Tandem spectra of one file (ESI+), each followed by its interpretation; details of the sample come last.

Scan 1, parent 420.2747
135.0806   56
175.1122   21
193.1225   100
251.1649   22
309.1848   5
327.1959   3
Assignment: Peaks explained: 309.1848 C21H25O2+, 251.1649 C15H23O3+, 193.1225 C12H17O2+, 175.1122 C12H15O+, 135.0806 C9H11O+. Ion formula C24H38NO5+; adduct and structure open. Likely class: Benzene and substituted derivatives. Retention 0.7 min. CE 30.

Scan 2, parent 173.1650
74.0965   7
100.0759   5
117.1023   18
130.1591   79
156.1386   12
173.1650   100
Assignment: Peaks explained: 156.1386 C9H18NO+, 130.1591 C8H20N+, 117.1023 C5H13N2O+. Ion C9H21N2O+, likely [M+H]+ of C9H20N2O; structure open. Likely class: Organic carbonic acids and derivatives. Retention 0.6 min. CE 30.
Structure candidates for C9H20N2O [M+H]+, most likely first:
- 1,1-dibutylurea, CCCCN(CCCC)C(N)=O: 0.46
- none of these: 0.54

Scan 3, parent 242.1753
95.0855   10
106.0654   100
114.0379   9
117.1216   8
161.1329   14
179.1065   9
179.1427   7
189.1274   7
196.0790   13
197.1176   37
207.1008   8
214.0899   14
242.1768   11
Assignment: Peaks explained: 197.1176 C11H17O3+, 161.1329 C12H17+, 106.0654 C7H8N+. Ion formula C13H24NO3+; adduct and structure open. Retention 0.5 min. CE 30.

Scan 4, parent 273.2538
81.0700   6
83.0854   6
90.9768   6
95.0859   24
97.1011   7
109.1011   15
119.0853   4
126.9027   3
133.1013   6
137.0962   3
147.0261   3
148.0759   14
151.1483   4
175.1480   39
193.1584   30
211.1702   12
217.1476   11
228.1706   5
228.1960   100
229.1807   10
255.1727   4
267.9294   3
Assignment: Ion formula C15H33N2O2+; adduct and structure open. This ion alone may not settle the call. Retention 0.5 min. CE 30.

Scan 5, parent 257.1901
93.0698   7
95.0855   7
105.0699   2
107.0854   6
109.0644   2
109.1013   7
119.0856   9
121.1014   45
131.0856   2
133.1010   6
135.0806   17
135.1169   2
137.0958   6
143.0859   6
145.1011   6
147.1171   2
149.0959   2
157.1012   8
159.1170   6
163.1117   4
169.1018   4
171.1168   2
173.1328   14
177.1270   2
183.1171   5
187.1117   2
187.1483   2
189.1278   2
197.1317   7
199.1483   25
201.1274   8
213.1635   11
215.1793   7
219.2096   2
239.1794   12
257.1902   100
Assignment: Peaks explained: 239.1794 C18H23+, 199.1483 C15H19+, 173.1328 C13H17+, 135.0806 C9H11O+. Ion formula C18H25O+; adduct and structure open. Likely class: Prenol lipids. Retention 0.7 min. CE 30.

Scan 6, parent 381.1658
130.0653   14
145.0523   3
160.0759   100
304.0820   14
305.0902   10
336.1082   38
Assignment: Peaks explained: 336.1082 C16H18NO7+, 304.0820 C15H14NO6+, 160.0759 C10H10NO+, 130.0653 C9H8N+. Ion C18H25N2O7+, likely [M+H]+ of C18H24N2O7; structure open. Retention 0.5 min. CE 30.

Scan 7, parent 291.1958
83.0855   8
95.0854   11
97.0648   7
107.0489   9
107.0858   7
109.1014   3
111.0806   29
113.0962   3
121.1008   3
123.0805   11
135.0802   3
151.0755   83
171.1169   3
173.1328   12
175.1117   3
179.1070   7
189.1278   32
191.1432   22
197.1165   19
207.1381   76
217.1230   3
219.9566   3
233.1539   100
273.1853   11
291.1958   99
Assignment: Assigned ions: 233.1539 C15H21O2+, 207.1381 C13H19O2+, 151.0755 C9H11O2+. Ion formula C18H27O3+; adduct and structure open. Retention 0.6 min. CE 30.

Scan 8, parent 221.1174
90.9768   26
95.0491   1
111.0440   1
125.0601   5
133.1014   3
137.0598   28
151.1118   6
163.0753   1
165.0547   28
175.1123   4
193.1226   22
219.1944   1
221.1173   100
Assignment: Main product ions: 165.0547 C9H9O3+, 137.0598 C8H9O2+. Ion C13H17O3+, likely [M+H]+ of C13H16O3; structure open. Retention 0.9 min. CE 30.
Structure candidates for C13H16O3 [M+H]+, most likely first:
- 8-methoxy-2,2-dimethyl-3,4-dihydrochromene-6-carbaldehyde, COc1cc(C=O)cc2c1OC(C)(C)CC2: 0.20
- 7-methoxy-2,2-dimethyl-3,4-dihydrochromene-6-carbaldehyde, COc1cc2c(cc1C=O)CCC(C)(C)O2: 0.04
- 2-hydroxy-4-methoxy-5-(2-methylbut-3-en-2-yl)benzaldehyde, C=CC(C)(C)c1cc(C=O)c(O)cc1OC: 0.03
- none of these: 0.73

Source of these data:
Source: Arabidopsis thaliana
Acquired on: Thermo Q Exactive HF hybrid Orbitrap
Method: lipidomics, CSH C18, positive mode
Material: plant tissue
Study: Arabidopsis Nit1 knockout metabolomics
